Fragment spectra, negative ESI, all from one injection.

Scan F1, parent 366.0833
59.0138 [12] / 116.0507 [37] / 160.0406 [999] "C9H6NO2-" / 161.0440 [49] / 204.0303 [40] "C10H6NO4-" /
366.0832 [145] "precursor"
What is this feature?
Ion C16H16NO9-, likely [M-H]- of C16H17NO9; structure open. Collision energy 27.5.
Candidates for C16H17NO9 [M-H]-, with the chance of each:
- 0.35 Xanthurenate-8-O-glucoside, O=C(O)c1cc(O)c2cccc(OC3OC(CO)C(O)C(O)C3O)c2n1
- 0.16 Zeanoside B, O=C(O)c1cc(=O)[nH]c2c(OC3OC(CO)C(O)C(O)C3O)cccc12
- 0.03 O=C(O)c1cc(OC2OC(CO)C(O)C(O)C2O)nc2c(O)cccc12 (in silico)
- 0.46 something else

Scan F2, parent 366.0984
63.8840 [20] / 71.9072 [20] / 93.0344 [54] "C6H5O-" / 95.1304 [21] / 109.0287 [19] /
123.9423 [25] / 142.8115 [23] / 144.9972 [20] / 157.0525 [30] / 158.0614 [999] "C10H8NO-" /
159.0650 [31] / 177.1832 [22] / 202.0512 [831] "C11H8NO3-" / 203.0539 [50] / 230.1307 [22] /
262.0875 [24] / 306.0789 [26] / 337.7609 [22]
Annotation?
Ion formula C20H16NO6-; adduct and structure open. Collision energy 27.5.

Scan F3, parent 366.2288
69.0347 [13] / 72.0456 [19] / 74.0248 [999] "C2H4NO2-" / 118.0511 [23] / 224.1293 [21] /
252.1244 [25] / 253.1324 [25] / 322.2024 [545] "C18H28NO4- loss of C2H4O" / 323.2050 [57] / 366.2289 [228] "precursor"
Identity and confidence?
Ion C20H32NO5-, likely [M-H]- of C20H33NO5; structure open. Collision energy 27.5.

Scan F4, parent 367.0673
59.0138 [99] "C2H3O2-" / 67.0190 [59] "C4H3O-" / 71.0139 [23] / 72.9932 [36] / 83.0139 [33] /
85.0296 [176] "C4H5O2-" / 87.0088 [29] / 89.0246 [17] / 93.0346 [93] "C6H5O-" / 101.0247 [21] /
111.0089 [999] "C5H3O3-" / 112.0120 [35] / 121.0297 [31] / 129.0196 [49] "C5H5O4-" / 134.0376 [40] /
145.0296 [26] / 154.9988 [125] / 162.0560 [22] / 163.0604 [22] / 173.0094 [264] "C6H5O6-" /
173.0455 [63] "C7H9O5-" / 205.0871 [28]
Best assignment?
Ion C16H15O10-, likely [M-H]- of C16H16O10; structure open. Collision energy 27.5.
Candidates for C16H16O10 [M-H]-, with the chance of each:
- 0.16 COc1cc(C=CC(=O)OC(C(=O)O)C(CC(=O)O)C(=O)O)ccc1O (in silico)
- 0.04 COc1cc(C=CC(=O)OC(=O)CC(O)(CC(=O)O)C(=O)O)ccc1O
- 0.80 something else

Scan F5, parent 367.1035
59.0138 [53] "C2H3O2- acetate or sugar cross-ring ion" / 60.9930 [16] "CHO3-" / 67.0189 [53] "C4H3O-" / 69.0346 [22] "C4H5O-" / 71.0139 [25] "C3H3O2-" /
85.0296 [66] "C4H5O2-" / 87.0088 [80] "C3H3O3-" / 93.0346 [361] "C6H5O-" / 111.0088 [20] / 111.0452 [53] "C6H7O2-" /
117.0346 [13] "C8H5O-" / 127.0402 [20] "C6H7O3-" / 134.0375 [162] "C8H6O2-•" / 149.0243 [49] / 155.0350 [18] "C7H7O4-" /
173.0456 [215] "C7H9O5-" / 191.0562 [999] "C7H11O6- quinate" / 192.0595 [42] / 193.0504 [67] "C10H9O4-" / 204.0792 [80] /
205.0871 [49] / 367.1025 [29] "precursor"
Annotation?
Level 2: 3-O-Feruloylquinic acid | C17H20O9 | [M-H]- | C1C(OC(=O)C=Cc2ccc(O)c(OC)c2)C(O)C(O)CC1(O)C(=O)O. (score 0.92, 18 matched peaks). Collision energy 27.5.

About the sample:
Study organism: Clematis chinensis
Acquired on: Q Exactive
Study: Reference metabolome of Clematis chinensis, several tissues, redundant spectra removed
